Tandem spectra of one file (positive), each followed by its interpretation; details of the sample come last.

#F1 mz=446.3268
strong (>30%): 136.0759 [C8H10NO+] 165.0549 [C9H9O3+] 182.0815 [C9H12NO3+]
medium (5-30%): 119.0492 [C8H7O+] 123.0442 [C7H7O2+]
weak (<5%): 81.0700 147.0444 166.0580 331.1728
Best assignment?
The ion is C27H44NO4+. Class: Carboxylic acids and derivatives. RT 7.5 min.

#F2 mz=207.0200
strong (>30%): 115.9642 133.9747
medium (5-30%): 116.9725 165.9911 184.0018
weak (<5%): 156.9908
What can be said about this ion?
No confident match or formula. RT 7.5 min.

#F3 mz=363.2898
strong (>30%): 57.0340 [C3H5O+] 67.0545 [C5H7+] 81.0700 [C6H9+] 93.0701 [C7H9+] 95.0856 [C7H11+] 109.1014 [C8H13+] 363.2901 [precursor]
medium (5-30%): 69.0701 [C5H9+] 107.0856 [C8H11+] 121.1016 [C9H13+] 123.1168 [C9H15+] 131.0857 [C10H11+] 135.1170 [C10H15+] 289.2533 [C20H33O+ (loss of C3H6O2)]
What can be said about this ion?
The ion is C23H39O3+. RT 7.5 min.

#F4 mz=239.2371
strong (>30%): 57.0704 [C4H9+] 67.0546 [C5H7+] 69.0702 [C5H9+] 71.0860 [C5H11+] 81.0700 [C6H9+] 83.0856 [C6H11+] 85.1014 [C6H13+] 95.0857 [C7H11+] 109.1014 [C8H13+]
medium (5-30%): 55.0547 [C4H7+] 97.1012 [C7H13+] 123.1171 [C9H15+] 192.9112 210.9220
What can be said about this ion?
The ion is C16H31O+. RT 7.6 min.

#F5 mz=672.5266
strong (>30%): 89.0598 [C4H9O2+] 133.0860 [C6H13O3+]
medium (5-30%): 177.1127 [C8H17O4+]
weak (<5%): 87.0440 117.0910 131.0703 141.8418 147.0238 148.0603 296.9600 317.1767 393.0318 415.2577 459.2762
Which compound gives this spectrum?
Likely formula C34H70O11 ([M+NH4]+, ion C34H74NO11+). Class: Organooxygen compounds. RT 7.6 min.
Possible structures for C34H70O11 [M+NH4]+ (probability): CCCCCCCCCCCCCCOCCOCCOCCOCCOCCOCCOCCOCCOCCOCCO, p=28%; CCCCCCCCCCCCC(C)OCCOCCOCCOCCOCCOCCOCCOCCOCCOCCO (in silico), p=5%; something else, p=67%

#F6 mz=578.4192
strong (>30%): 104.1070 [C5H14NO+] 184.0735 [C5H15NO4P+]
medium (5-30%): 86.0966 [C5H12N+]
weak (<5%): 125.0004 [C2H6O4P+] 185.0083 406.3054 535.5385
Annotation?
Lipid: LPC 22:1 (C30H60NO7P, [M+H]+). RT 7.7 min.

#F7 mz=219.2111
strong (>30%): 81.0702 [C6H9+] 93.0701 [C7H9+] 95.0856 [C7H11+] 107.0856 [C8H11+] 121.1014 [C9H13+ (loss of C7H14)] 135.1170 [C10H15+ (loss of C6H12)] 149.1326 [C11H17+ (loss of C5H10)] 155.9337 163.1485 [C12H19+ (loss of C4H8)] 219.2110 [precursor]
medium (5-30%): 67.0546 [C5H7+] 69.0703 [C5H9+] 79.0545 [C6H7+] 109.1013 [C8H13+]
Best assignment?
The ion is C16H27+. RT 7.7 min.

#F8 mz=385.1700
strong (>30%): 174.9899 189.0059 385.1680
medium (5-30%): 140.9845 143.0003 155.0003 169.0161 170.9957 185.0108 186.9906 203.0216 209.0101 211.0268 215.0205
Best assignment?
No annotation. RT 7.7 min.

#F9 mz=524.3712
strong (>30%): 104.1071 [C5H14NO+] 184.0736 [C5H15NO4P+]
medium (5-30%): 86.0965 [C5H12N+] 89.0599 524.3707 [precursor]
weak (<5%): 60.0813 64.9197 124.9997 133.0862 172.9891 234.1163 454.0892 506.3588
Annotation?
Lipid: LPC 18:0 (C26H54NO7P, [M+H]+). RT 7.7 min.

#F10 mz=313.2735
strong (>30%): 57.0704 [C4H9+] 71.0859 [C5H11+] 85.1013 [C6H13+] 95.0856 [C7H11+] 313.2738 [precursor]
medium (5-30%): 57.0342 [C3H5O+] 67.0547 [C5H7+] 69.0703 [C5H9+] 81.0701 [C6H9+] 83.0857 [C6H11+] 97.1014 [C7H13+] 109.1014 [C8H13+] 257.0842 257.2477 [C16H33O2+ (loss of C3H4O)]
Which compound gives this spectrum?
The ion is C19H37O3+. RT 7.7 min.

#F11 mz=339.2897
strong (>30%): 69.0702 [C5H9+] 81.0701 [C6H9+] 83.0857 [C6H11+] 95.0856 [C7H11+] 97.1012 [C7H13+] 339.2899 [precursor]
medium (5-30%): 55.0548 [C4H7+] 57.0340 [C3H5O+] 57.0704 [C4H9+] 67.0546 [C5H7+] 93.0699 [C7H9+] 109.1013 [C8H13+] 121.1013 [C9H13+] 135.1169 [C10H15+]
Identity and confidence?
The ion is C21H39O3+. Class: Glycerolipids. RT 7.8 min.

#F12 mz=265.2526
strong (>30%): 67.0546 [C5H7+] 69.0702 [C5H9+] 81.0701 [C6H9+] 83.0857 [C6H11+] 95.0856 [C7H11+] 97.1012 [C7H13+] 109.1012 [C8H13+] 121.1012 [C9H13+] 135.1168 [C10H15+] 265.2526 [precursor]
medium (5-30%): 55.0547 [C4H7+] 93.0699 [C7H9+] 149.1326 [C11H17+] 247.2420 [C18H31+ (loss of H2O)]
Which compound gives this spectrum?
The ion is C18H33O+. RT 7.8 min.

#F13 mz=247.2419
strong (>30%): 81.0701 [C6H9+] 93.0700 [C7H9+] 95.0856 [C7H11+] 107.0856 [C8H11+] 121.1013 [C9H13+] 135.1169 [C10H15+] 247.2422 [precursor]
medium (5-30%): 67.0546 [C5H7+] 79.0545 [C6H7+] 83.0857 [C6H11+] 109.1013 [C8H13+] 124.0871 149.1327 [C11H17+ (loss of C7H14)] 163.1482 [C12H19+ (loss of C6H12)]
What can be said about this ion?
The ion is C18H31+. RT 7.8 min.

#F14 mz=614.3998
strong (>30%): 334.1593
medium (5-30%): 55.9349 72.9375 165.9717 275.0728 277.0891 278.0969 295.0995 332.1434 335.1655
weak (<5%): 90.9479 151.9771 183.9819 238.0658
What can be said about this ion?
Unassigned. RT 7.9 min.

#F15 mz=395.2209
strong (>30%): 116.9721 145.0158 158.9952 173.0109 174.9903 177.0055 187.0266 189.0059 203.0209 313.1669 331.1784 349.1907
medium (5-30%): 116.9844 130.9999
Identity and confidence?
No confident match or formula. RT 8.2 min.

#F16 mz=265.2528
strong (>30%): 69.0702 [C5H9+] 81.0702 [C6H9+] 83.0858 [C6H11+] 95.0855 [C7H11+] 97.1012 [C7H13+] 121.1013 [C9H13+] 135.1170 [C10H15+] 247.2429 [C18H31+ (loss of H2O)] 265.2523 [precursor]
medium (5-30%): 55.0547 [C4H7+] 67.0546 [C5H7+] 93.0698 [C7H9+] 107.0855 [C8H11+] 109.1013 [C8H13+]
What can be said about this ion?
[M+H-H2O]+ of FA 18:1, C18H34O2; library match, given at the level the spectrum supports. The chain is known only by its carbons and double bonds. RT 8.3 min.

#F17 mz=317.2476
strong (>30%): 317.2473 [precursor]
medium (5-30%): 81.0702 [C6H9+] 95.0854 [C7H11+] 107.0853 [C8H11+] 117.9596 119.0858 [C9H11+] 121.1015 [C9H13+] 133.1013 [C10H13+] 135.1171 [C10H15+] 147.1169 [C11H15+] 149.0963 [C10H13O+] 161.1327 [C12H17+] 175.1484 [C13H19+] 285.2216 [C20H29O+ (loss of CH4O)]
Identity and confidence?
The ion is C21H33O2+. RT 8.4 min.

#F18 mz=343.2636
strong (>30%): 343.2638 [precursor]
medium (5-30%): 81.0702 [C6H9+] 93.0700 [C7H9+] 95.0856 [C7H11+] 119.0857 [C9H11+] 121.1014 [C9H13+] 131.0857 [C10H11+] 133.1013 [C10H13+] 145.1013 [C11H13+] 147.1169 [C11H15+] 161.1326 [C12H17+] 173.1327 [C13H17+] 269.2263 [C20H29+ (loss of C3H6O2)] 311.2368 [C22H31O+ (loss of CH4O)]
What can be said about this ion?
The ion is C23H35O2+. Class: Fatty Acyls. RT 8.6 min.

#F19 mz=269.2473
strong (>30%): 57.0704 [C4H9+] 69.0702 [C5H9+] 81.0701 [C6H9+] 83.0857 [C6H11+] 93.0701 [C7H9+] 95.0855 [C7H11+] 97.1012 [C7H13+] 109.1011 [C8H13+] 121.1012 [C9H13+] 135.1170 [C10H15+] 149.1324 157.1012 219.2111 [C16H27+ (loss of CH6O2)] 237.2213 [C16H29O+ (loss of CH4O)]
Which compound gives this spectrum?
The ion is C17H33O2+. Class: Fatty Acyls. RT 8.7 min.
Possible structures for C17H34O3 [M+H-H2O]+ (probability): methyl 7-hydroxyhexadecanoate, CCCCCCCCCC(O)CCCCCC(=O)OC, p=7%; methyl 10-hydroxyhexadecanoate, CCCCCCC(O)CCCCCCCCC(=O)OC, p=7%; methyl 8-hydroxyhexadecanoate, CCCCCCCCC(O)CCCCCCC(=O)OC, p=6%; methyl 6-hydroxyhexadecanoate, CCCCCCCCCCC(O)CCCCC(=O)OC, p=5%; methyl 9-hydroxyhexadecanoate, CCCCCCCC(O)CCCCCCCC(=O)OC, p=3%; something else, p=72%

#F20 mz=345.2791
strong (>30%): 81.0701 [C6H9+] 95.0857 [C7H11+] 133.1010 [C10H13+] 345.2794 [precursor]
medium (5-30%): 93.0700 [C7H9+] 105.0699 [C8H9+] 107.0857 [C8H11+] 109.1014 [C8H13+] 119.0859 [C9H11+] 121.1015 [C9H13+] 147.1168 [C11H15+] 161.1328 [C12H17+] 175.1482 [C13H19+] 203.1801 [C15H23+]
Which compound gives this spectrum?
The ion is C23H37O2+. RT 8.8 min.

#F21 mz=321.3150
strong (>30%): 57.0703 [C4H9+] 67.0546 [C5H7+] 69.0704 [C5H9+] 81.0701 [C6H9+] 83.0857 [C6H11+] 95.0857 [C7H11+] 97.1012 [C7H13+] 109.1012 [C8H13+] 184.8892 303.3060 [C22H39+ (loss of H2O)] 321.3147 [precursor]
medium (5-30%): 111.1169 [C8H15+] 121.1011 [C9H13+] 135.1171 [C10H15+]
Identity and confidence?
The ion is C22H41O+. Class: Fatty Acyls. RT 9.0 min.

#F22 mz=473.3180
strong (>30%): 249.0678 [C13H14O3P+] 305.1299 [C17H22O3P+] 361.1932 [C21H30O3P+]
medium (5-30%): 417.2556 [C25H38O3P+ (loss of C4H8)]
weak (<5%): 57.0704 [C4H9+] 108.8861 112.9455 225.2660
Identity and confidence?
Likely formula C29H45O3P ([M+H]+, ion C29H46O3P+). RT 9.0 min.
Possible structures for C29H45O3P [M+H]+ (probability): CC(C)(C)c1ccc(OP(C)(=O)Oc2ccc(C(C)(C)C)cc2C(C)(C)C)c(C(C)(C)C)c1, p=25%; bis(2,4-ditert-butylphenyl) methyl phosphite, COP(Oc1ccc(C(C)(C)C)cc1C(C)(C)C)Oc1ccc(C(C)(C)C)cc1C(C)(C)C, p=14%; Cc1cc(C(C)(C)C)c(OP(O)Oc2ccc(C(C)(C)C)cc2C(C)(C)C)c(C(C)(C)C)c1, p=11%; something else, p=50%

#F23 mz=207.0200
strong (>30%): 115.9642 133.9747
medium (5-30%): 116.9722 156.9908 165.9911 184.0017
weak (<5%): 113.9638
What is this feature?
No confident match or formula. RT 9.0 min.

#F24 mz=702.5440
strong (>30%): 184.0735 [C5H15NO4P+] 339.2898 [C21H39O3+]
medium (5-30%): 57.0340 [C3H5O+] 67.0546 [C5H7+] 69.0702 [C5H9+] 81.0701 [C6H9+] 83.0858 [C6H11+] 95.0856 [C7H11+] 97.1013 [C7H13+] 121.1014 [C9H13+] 266.2848 [C18H36N+] 313.2734 [C19H37O3+] 340.2934 364.2608 [C18H39NO4P+]
What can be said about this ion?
The ion is C39H77NO7P+. Class: Glycerophospholipids. RT 9.1 min.

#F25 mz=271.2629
strong (>30%): 57.0704 [C4H9+] 71.0858 [C5H11+] 103.0756 [C5H11O2+] 271.2634 [precursor]
medium (5-30%): 55.0548 [C4H7+] 59.0496 [C3H7O+] 67.0548 [C5H7+] 69.0703 [C5H9+] 83.0858 [C6H11+] 85.1015 [C6H13+] 95.0858 [C7H11+] 97.1013 [C7H13+] 117.0910 [C6H13O2+] 121.1014 [C9H13+]
Best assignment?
Likely formula C17H34O2 ([M+H]+, ion C17H35O2+). Class: Fatty Acyls. RT 9.2 min.
Possible structures for C17H34O2 [M+H]+ (probability): Methyl hexadecanoate, CCCCCCCCCCCCCCCC(=O)OC, p=37%; something else, p=63%

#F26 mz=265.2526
strong (>30%): 67.0548 [C5H7+] 69.0702 [C5H9+] 81.0701 [C6H9+] 83.0857 [C6H11+] 93.0702 [C7H9+] 95.0857 [C7H11+] 97.1013 [C7H13+] 107.0857 [C8H11+] 109.1012 [C8H13+] 121.1013 [C9H13+] 135.1172 [C10H15+] 149.1331 [C11H17+] 247.2424 [C18H31+ (loss of H2O)] 265.2527 [precursor]
What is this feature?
The ion is C18H33O+. RT 9.2 min.

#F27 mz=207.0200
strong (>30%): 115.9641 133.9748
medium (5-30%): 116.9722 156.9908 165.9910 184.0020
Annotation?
No annotation. RT 10.6 min.

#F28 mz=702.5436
strong (>30%): 339.2895 [C21H39O3+]
medium (5-30%): 57.0704 [C4H9+] 67.0546 [C5H7+] 69.0703 [C5H9+] 81.0700 [C6H9+] 83.0858 [C6H11+] 95.0855 [C7H11+] 97.1013 [C7H13+] 109.1016 [C8H13+] 121.1013 [C9H13+] 135.1168 [C10H15+] 266.2846 [C18H36N+] 313.2721 364.2618 [C18H39NO4P+]
Which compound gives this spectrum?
The ion is C39H77NO7P+. Class: Glycerophospholipids. RT 11.7 min.

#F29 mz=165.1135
strong (>30%): 83.0605 [C4H7N2+ (loss of C4H6N2)] 124.0869 [C6H10N3+ (loss of C2H3N)] 148.0868 [C8H10N3+ (loss of NH3)] 165.1136 [precursor]
medium (5-30%): 59.0608 [C2H7N2+] 107.0604 [C6H7N2+ (loss of C2H6N2)] 123.0917 [C7H11N2+ (loss of CH2N2)] 125.0710 125.0821 [C5H9N4+ (loss of C3H4)] 147.0917 149.0821 [C7H9N4+ (loss of CH4)]
weak (<5%): 66.0341 [C4H4N+ (loss of C4H9N3)] 113.9637 115.9641
Which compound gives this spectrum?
The ion is C8H13N4+. RT 11.8 min.

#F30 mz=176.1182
strong (>30%): 176.1182 [precursor]
medium (5-30%): 135.0915 [C8H11N2+ (loss of C2H3N)] 148.0869 [C8H10N3+ (loss of C2H4)]
weak (<5%): 95.0605 [C5H7N2+ (loss of C5H7N)] 133.0761 [C8H9N2+ (loss of C2H5N)] 134.0710 [C7H8N3+ (loss of C3H6)] 135.0663 136.0869 [C7H10N3+ (loss of C3H4)] 136.0993 [C8H12N2+•] 149.1073 [C9H13N2+ (loss of HCN)] 158.0716 159.0653 159.0916 [C10H11N2+ (loss of NH3)] 161.0945 [C9H11N3+•]
Annotation?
The ion is C10H14N3+. RT 11.8 min.

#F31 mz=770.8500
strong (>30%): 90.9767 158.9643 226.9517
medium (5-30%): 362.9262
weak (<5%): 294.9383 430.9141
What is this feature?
Unknown. RT 11.8 min.

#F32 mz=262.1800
strong (>30%): 262.1800 [precursor]
medium (5-30%): 57.0704 [C4H9+] 58.0656 [C3H8N+] 124.0869 138.1025 189.0911 [C12H13O2+ (loss of C4H11N)]
weak (<5%): 90.9765 161.0957 [C11H13O+] 178.1591 [C12H20N+ (loss of C4H4O2)] 179.1064 [C11H15O2+ (loss of C5H9N)] 206.1178 [C12H16NO2+ (loss of C4H8)] 217.1592 [C15H21O+ (loss of CH3NO)] 220.1688 245.1538 [C16H21O2+ (loss of NH3)]
Which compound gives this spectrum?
The ion is C16H24NO2+. RT 11.8 min.

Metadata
Organism: Mus musculus
MS platform: Q Exactive
Preparation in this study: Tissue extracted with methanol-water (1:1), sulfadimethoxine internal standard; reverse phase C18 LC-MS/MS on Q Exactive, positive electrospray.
This injection: material: jejunum; extract: methanol-water (1:1); method: reverse phase C18, positive ESI, Q Exactive
Data set: ABX 3D Mouse Plates 1-16
